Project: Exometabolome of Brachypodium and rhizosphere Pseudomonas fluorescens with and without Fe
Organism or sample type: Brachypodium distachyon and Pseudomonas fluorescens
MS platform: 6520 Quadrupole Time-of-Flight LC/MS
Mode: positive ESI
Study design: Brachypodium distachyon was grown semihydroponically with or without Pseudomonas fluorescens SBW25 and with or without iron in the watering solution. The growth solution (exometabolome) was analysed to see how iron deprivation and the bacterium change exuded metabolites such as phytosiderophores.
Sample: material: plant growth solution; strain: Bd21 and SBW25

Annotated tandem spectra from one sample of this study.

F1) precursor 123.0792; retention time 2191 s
123.079 | 100 = precursor
90.045 | 16 = C7H6+•
81.067 | 16
80.050 | 17
79.053 | 41 = C6H7+
78.042 | 16
67.055 | 17
57.070 | 16 = C4H9+
55.054 | 32 = C4H7+
53.038 | 16 = C4H5+
Interpretation: Composition C8H11O+; not identified further. Estimated probability 0.98.

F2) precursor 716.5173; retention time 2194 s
716.516 | 3 = precursor
586.533 | 2
577.513 | 24 = C37H69O4+
576.504 | 29
575.602 | 3
575.499 | 100 = C37H67O4+
559.469 | 2
339.289 | 2
265.251 | 3
69.069 | 2
Interpretation: [M+H]+ of PE 34:2, C39H74NO8P (rule-based lipid annotation).

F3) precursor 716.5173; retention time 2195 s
577.513 | 32 = C37H69O4+
576.502 | 54
575.499 | 100 = C37H67O4+
121.100 | 52 = C9H13+
113.095 | 26 = C7H13O+
97.101 | 63 = C7H13+
95.084 | 47 = C7H11+
83.087 | 66
81.069 | 50 = C6H9+
69.070 | 39 = C5H9+
Interpretation: [M+H]+ of PE 34:2, C39H74NO8P (rule-based lipid annotation). Only the total of carbons and double bonds is known.

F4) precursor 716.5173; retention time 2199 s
716.522 | 4 = precursor
578.508 | 3
577.509 | 21
576.503 | 29
575.935 | 2
575.603 | 3
575.500 | 100 = C37H67O4+
549.498 | 3
153.052 | 2
Interpretation: Fragments are those of a phosphatidylethanolamine. Mass fits PE 34:2, C39H74NO8P, as [M+H]+.

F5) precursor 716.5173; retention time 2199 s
576.499 | 36
575.499 | 100 = C37H67O4+
247.237 | 15
135.115 | 20 = C10H15+
109.099 | 32
97.100 | 19 = C7H13+
95.083 | 23
84.087 | 19
83.084 | 18 = C6H11+
81.069 | 32 = C6H9+
Interpretation: Fragments are those of a phosphatidylethanolamine. Mass fits PE 34:2, C39H74NO8P, as [M+H]+.

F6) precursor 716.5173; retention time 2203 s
716.510 | 2 = precursor
578.513 | 6
577.507 | 12
576.502 | 49
575.608 | 3
575.499 | 100 = C37H67O4+
480.302 | 2
238.220 | 2
181.122 | 2
115.072 | 2
Interpretation: Fragments are those of a phosphatidylethanolamine. Mass fits PE 34:2, C39H74NO8P, as [M+H]+.

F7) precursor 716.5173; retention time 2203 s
576.502 | 35
575.497 | 100 = C37H67O4+
247.242 | 33
149.130 | 31
121.100 | 43 = C9H13+
97.101 | 62 = C7H13+
95.084 | 50 = C7H11+
83.085 | 70 = C6H11+
69.069 | 43 = C5H9+
55.054 | 46 = C4H7+
Interpretation: Lipid: PE 34:2 (C39H74NO8P, [M+H]+).

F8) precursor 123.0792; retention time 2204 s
91.053 | 36 = C7H7+
89.982 | 24
81.067 | 14
78.033 | 35
75.023 | 35
55.053 | 37 = C4H7+
54.034 | 36
53.038 | 36 = C4H5+
51.052 | 4
51.022 | 100 = C4H3+
Interpretation: Composition C8H11O+; not identified further. Estimated probability 0.99.
Candidates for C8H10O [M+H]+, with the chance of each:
3-[(E)-but-1-enyl]furan, CCC=Cc1ccoc1 (11%)
3-cyclopropylpent-4-ynal, C#CC(CC=O)C1CC1 (8%)
3-methyl-5,6-dihydro-4H-cyclopenta[b]furan, Cc1coc2c1CCC2 (5%)
none of these (76%)

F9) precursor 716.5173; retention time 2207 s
716.521 | 6 = precursor
578.515 | 5
577.513 | 21 = C37H69O4+
576.502 | 39
575.635 | 3
575.602 | 3
575.499 | 100 = C37H67O4+
311.252 | 2
280.262 | 3
Interpretation: [M+H]+ of PE 34:2, C39H74NO8P (rule-based lipid annotation).

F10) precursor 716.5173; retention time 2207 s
577.511 | 48 = C37H69O4+
576.502 | 66
575.500 | 47 = C37H67O4+
237.218 | 71 = C16H29O+
111.116 | 47 = C8H15+
109.100 | 70 = C8H13+
95.084 | 100 = C7H11+
83.085 | 61 = C6H11+
81.069 | 89 = C6H9+
71.086 | 49 = C5H11+
Interpretation: Level 3: PE 34:2 | C39H74NO8P | [M+H]+.

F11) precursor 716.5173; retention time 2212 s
716.520 | 3 = precursor
578.517 | 5
577.514 | 22 = C37H69O4+
576.503 | 53 = C33H71NO4P+
575.604 | 3
575.500 | 100 = C37H67O4+
480.300 | 3
265.248 | 6
101.057 | 7
69.069 | 6 = C5H9+
Interpretation: phosphatidylethanolamine; PE 34:2; C39H74NO8P; [M+H]+.

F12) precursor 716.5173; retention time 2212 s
576.501 | 71
575.501 | 100 = C37H67O4+
280.259 | 38
135.115 | 54 = C10H15+
123.115 | 39 = C9H15+
121.101 | 48 = C9H13+
97.064 | 44 = C6H9O+
95.084 | 59 = C7H11+
83.085 | 99 = C6H11+
81.069 | 50 = C6H9+
Interpretation: phosphatidylethanolamine; PE 34:2; C39H74NO8P; [M+H]+.

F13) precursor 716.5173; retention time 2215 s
716.516 | 4 = precursor
578.512 | 5
577.509 | 10
576.502 | 43
575.605 | 2
575.499 | 100 = C37H67O4+
109.099 | 4
Interpretation: PE 34:2, C39H74NO8P, [M+H]+; phosphatidylethanolamine by its class-specific fragments.

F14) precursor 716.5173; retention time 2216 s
576.500 | 53
575.501 | 100 = C37H67O4+
121.100 | 37 = C9H13+
111.116 | 34 = C8H15+
109.100 | 37 = C8H13+
97.101 | 53 = C7H13+
95.085 | 70 = C7H11+
83.085 | 60 = C6H11+
69.071 | 40
67.054 | 58 = C5H7+
Interpretation: Level 3: PE 34:2 | C39H74NO8P | [M+H]+.

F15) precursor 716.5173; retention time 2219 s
716.520 | 6 = precursor
577.508 | 19
576.503 | 39
575.602 | 3
575.498 | 100 = C37H67O4+
341.300 | 2
210.081 | 3
206.160 | 2
193.193 | 2
113.056 | 2
Interpretation: Lipid: PE 34:2 (C39H74NO8P, [M+H]+). Only the total of carbons and double bonds is known.

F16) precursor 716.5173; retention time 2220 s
576.505 | 33
575.499 | 100 = C37H67O4+
135.113 | 29
121.101 | 50 = C9H13+
109.101 | 47 = C8H13+
97.100 | 52 = C7H13+
95.084 | 28 = C7H11+
83.084 | 29 = C6H11+
81.069 | 34 = C6H9+
69.070 | 47 = C5H9+
Interpretation: phosphatidylethanolamine; PE 34:2; C39H74NO8P; [M+H]+.

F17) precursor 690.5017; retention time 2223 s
550.489 | 33
549.484 | 100 = C35H65O4+
123.117 | 39 = C9H15+
111.115 | 28 = C8H15+
109.102 | 26
97.100 | 25 = C7H13+
95.086 | 34
81.069 | 29 = C6H9+
69.069 | 19 = C5H9+
57.069 | 39 = C4H9+
Interpretation: Lipid: PE 32:1 (C37H72NO8P, [M+H]+).

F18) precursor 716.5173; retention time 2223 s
578.517 | 7
577.513 | 11 = C37H69O4+
576.502 | 43
575.601 | 3
575.500 | 100 = C37H67O4+
491.334 | 3
149.131 | 4
99.074 | 4
99.045 | 4
79.053 | 4 = C6H7+
Interpretation: Fragments are those of a phosphatidylethanolamine. Mass fits PE 34:2, C39H74NO8P, as [M+H]+. Only the total of carbons and double bonds is known.

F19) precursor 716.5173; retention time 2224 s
576.501 | 31
575.500 | 100 = C37H67O4+
280.259 | 20
135.115 | 36 = C10H15+
109.101 | 39 = C8H13+
95.085 | 47 = C7H11+
83.084 | 39 = C6H11+
81.069 | 26 = C6H9+
69.069 | 26 = C5H9+
67.053 | 39 = C5H7+
Interpretation: Fragments are those of a phosphatidylethanolamine. Mass fits PE 34:2, C39H74NO8P, as [M+H]+.

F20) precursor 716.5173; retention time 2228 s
716.507 | 3
578.517 | 5
577.511 | 15 = C37H69O4+
576.503 | 37
575.602 | 2
575.498 | 100 = C37H67O4+
Interpretation: PE 34:2, C39H74NO8P, [M+H]+; phosphatidylethanolamine by its class-specific fragments.

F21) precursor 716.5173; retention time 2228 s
576.500 | 49
575.499 | 100 = C37H67O4+
237.218 | 35 = C16H29O+
137.132 | 36 = C10H17+
135.115 | 46 = C10H15+
109.101 | 61 = C8H13+
97.064 | 35 = C6H9O+
95.084 | 90 = C7H11+
81.069 | 57 = C6H9+
69.070 | 61 = C5H9+
Interpretation: [M+H]+ of PE 34:2, C39H74NO8P (rule-based lipid annotation).

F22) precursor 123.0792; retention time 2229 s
123.080 | 45 = precursor
112.038 | 28
107.046 | 23
80.061 | 12
78.088 | 6
77.086 | 8
67.088 | 6
67.053 | 100 = C5H7+
56.050 | 25
55.054 | 52 = C4H7+
Interpretation: Composition C8H11O+; not identified further. Estimated probability 0.94.
Candidates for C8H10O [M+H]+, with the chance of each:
2-cyclopent-2-en-1-ylprop-2-enal, C=C(C=O)C1C=CCC1 (10%)
3-methylhepta-1,4-dien-6-yn-1-ol, C#CC=CC(C)C=CO (4%)
none of these (86%)

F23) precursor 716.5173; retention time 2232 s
716.508 | 6 = precursor
701.453 | 3
639.336 | 2
577.506 | 23
576.502 | 50
575.635 | 3
575.600 | 2
575.499 | 100 = C37H67O4+
123.040 | 3
101.070 | 3
Interpretation: phosphatidylethanolamine; PE 34:2; C39H74NO8P; [M+H]+.

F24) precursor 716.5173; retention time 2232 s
577.509 | 18
576.501 | 52
575.499 | 100 = C37H67O4+
247.239 | 18 = C18H31+
121.100 | 18 = C9H13+
109.100 | 22 = C8H13+
95.083 | 24
83.085 | 64 = C6H11+
81.069 | 28 = C6H9+
69.069 | 18 = C5H9+
Interpretation: Lipid: PE 34:2 (C39H74NO8P, [M+H]+).

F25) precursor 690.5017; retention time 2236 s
550.486 | 100
549.484 | 84 = C35H65O4+
280.262 | 41 = C18H34NO+
121.101 | 35 = C9H13+
109.100 | 48 = C8H13+
97.101 | 50 = C7H13+
95.084 | 69 = C7H11+
83.085 | 39 = C6H11+
71.084 | 45 = C5H11+
57.069 | 68 = C4H9+
Interpretation: Fragments are those of a phosphatidylethanolamine. Mass fits PE 32:1, C37H72NO8P, as [M+H]+.

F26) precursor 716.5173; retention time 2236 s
716.512 | 3 = precursor
578.517 | 4
577.512 | 15 = C37H69O4+
576.501 | 46
575.498 | 100 = C37H67O4+
575.438 | 2
575.411 | 2
562.483 | 2
123.112 | 3
123.080 | 3
Interpretation: PE 34:2, C39H74NO8P, [M+H]+; phosphatidylethanolamine by its class-specific fragments.

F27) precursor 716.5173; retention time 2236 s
576.506 | 56 = C33H71NO4P+
575.499 | 100 = C37H67O4+
149.131 | 29 = C11H17+
135.117 | 34
121.101 | 32 = C9H13+
97.101 | 30 = C7H13+
95.085 | 34 = C7H11+
83.086 | 39 = C6H11+
81.067 | 35
67.053 | 45 = C5H7+
Interpretation: Fragments are those of a phosphatidylethanolamine. Mass fits PE 34:2, C39H74NO8P, as [M+H]+.

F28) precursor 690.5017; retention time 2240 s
550.484 | 68
549.482 | 100 = C35H65O4+
282.278 | 38 = C18H36NO+
95.084 | 59 = C7H11+
85.100 | 63 = C6H13+
83.085 | 42 = C6H11+
81.068 | 82
71.085 | 47 = C5H11+
69.069 | 84 = C5H9+
57.070 | 93 = C4H9+
Interpretation: Lipid: PE 32:1 (C37H72NO8P, [M+H]+).

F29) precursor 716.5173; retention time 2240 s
716.508 | 3 = precursor
578.504 | 3
577.512 | 20 = C37H69O4+
576.590 | 3
576.502 | 61
575.969 | 3
575.497 | 100 = C37H67O4+
280.262 | 3
157.083 | 4
137.130 | 3
Interpretation: PE 34:2, C39H74NO8P, [M+H]+; phosphatidylethanolamine by its class-specific fragments.

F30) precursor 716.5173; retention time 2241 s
576.501 | 61
575.497 | 100 = C37H67O4+
135.115 | 27 = C10H15+
121.100 | 25 = C9H13+
111.115 | 29 = C8H15+
95.084 | 57 = C7H11+
83.084 | 41 = C6H11+
81.069 | 54 = C6H9+
69.070 | 70 = C5H9+
67.053 | 35 = C5H7+
Interpretation: phosphatidylethanolamine; PE 34:2; C39H74NO8P; [M+H]+.

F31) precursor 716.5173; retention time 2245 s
716.520 | 11 = precursor
700.662 | 3
578.513 | 4
577.515 | 23 = C37H69O4+
576.637 | 3
576.499 | 60
576.126 | 4
575.500 | 100 = C37H67O4+
123.105 | 3
99.079 | 3
Interpretation: Lipid: PE 34:2 (C39H74NO8P, [M+H]+).

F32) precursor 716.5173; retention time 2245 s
576.503 | 85 = C33H71NO4P+
575.497 | 100 = C37H67O4+
123.117 | 47
123.078 | 27
111.116 | 30 = C8H15+
109.100 | 33 = C8H13+
107.084 | 36 = C8H11+
97.100 | 35 = C7H13+
95.084 | 59 = C7H11+
83.084 | 62 = C6H11+
Interpretation: Fragments are those of a phosphatidylethanolamine. Mass fits PE 34:2, C39H74NO8P, as [M+H]+. Sum composition; the individual chains are not resolved.

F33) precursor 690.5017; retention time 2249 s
551.497 | 34 = C35H67O4+
550.487 | 44
549.486 | 100 = C35H65O4+
111.115 | 33 = C8H15+
109.101 | 35 = C8H13+
83.084 | 33 = C6H11+
81.069 | 65 = C6H9+
71.084 | 50 = C5H11+
69.070 | 62 = C5H9+
57.069 | 50 = C4H9+
Interpretation: PE 32:1, C37H72NO8P, [M+H]+; phosphatidylethanolamine by its class-specific fragments.

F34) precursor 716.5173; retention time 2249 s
700.694 | 3
623.612 | 2
578.525 | 5
577.510 | 15
576.504 | 29
576.209 | 2
576.083 | 3
575.500 | 100 = C37H67O4+
280.261 | 5 = C18H34NO+
83.085 | 2
Interpretation: PE 34:2, C39H74NO8P, [M+H]+; phosphatidylethanolamine by its class-specific fragments.

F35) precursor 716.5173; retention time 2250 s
577.512 | 38
576.505 | 85 = C33H71NO4P+
575.500 | 100 = C37H67O4+
247.242 | 39 = C18H31+
111.117 | 39
109.100 | 55 = C8H13+
97.100 | 55 = C7H13+
95.084 | 32 = C7H11+
83.084 | 55 = C6H11+
57.070 | 41 = C4H9+
Interpretation: Fragments are those of a phosphatidylethanolamine. Mass fits PE 34:2, C39H74NO8P, as [M+H]+.

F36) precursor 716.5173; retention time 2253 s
699.687 | 2
578.521 | 3
577.509 | 25
576.503 | 38
575.606 | 4
575.500 | 100 = C37H67O4+
547.427 | 2
311.215 | 2
239.162 | 2
153.088 | 4
Interpretation: PE 34:2, C39H74NO8P, [M+H]+; phosphatidylethanolamine by its class-specific fragments.

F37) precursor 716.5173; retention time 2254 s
576.501 | 63
575.500 | 88 = C37H67O4+
121.098 | 37
111.115 | 37
109.099 | 43 = C8H13+
95.085 | 100 = C7H11+
83.085 | 58 = C6H11+
81.068 | 63 = C6H9+
69.069 | 55 = C5H9+
57.069 | 50 = C4H9+
Interpretation: Fragments are those of a phosphatidylethanolamine. Mass fits PE 34:2, C39H74NO8P, as [M+H]+.

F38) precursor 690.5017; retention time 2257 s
549.484 | 100 = C35H65O4+
237.221 | 14
109.100 | 21 = C8H13+
97.100 | 18 = C7H13+
95.084 | 25 = C7H11+
83.085 | 13 = C6H11+
81.069 | 39 = C6H9+
71.085 | 21 = C5H11+
67.054 | 19 = C5H7+
57.070 | 32 = C4H9+
Interpretation: [M+H]+ of PE 32:1, C37H72NO8P (rule-based lipid annotation).
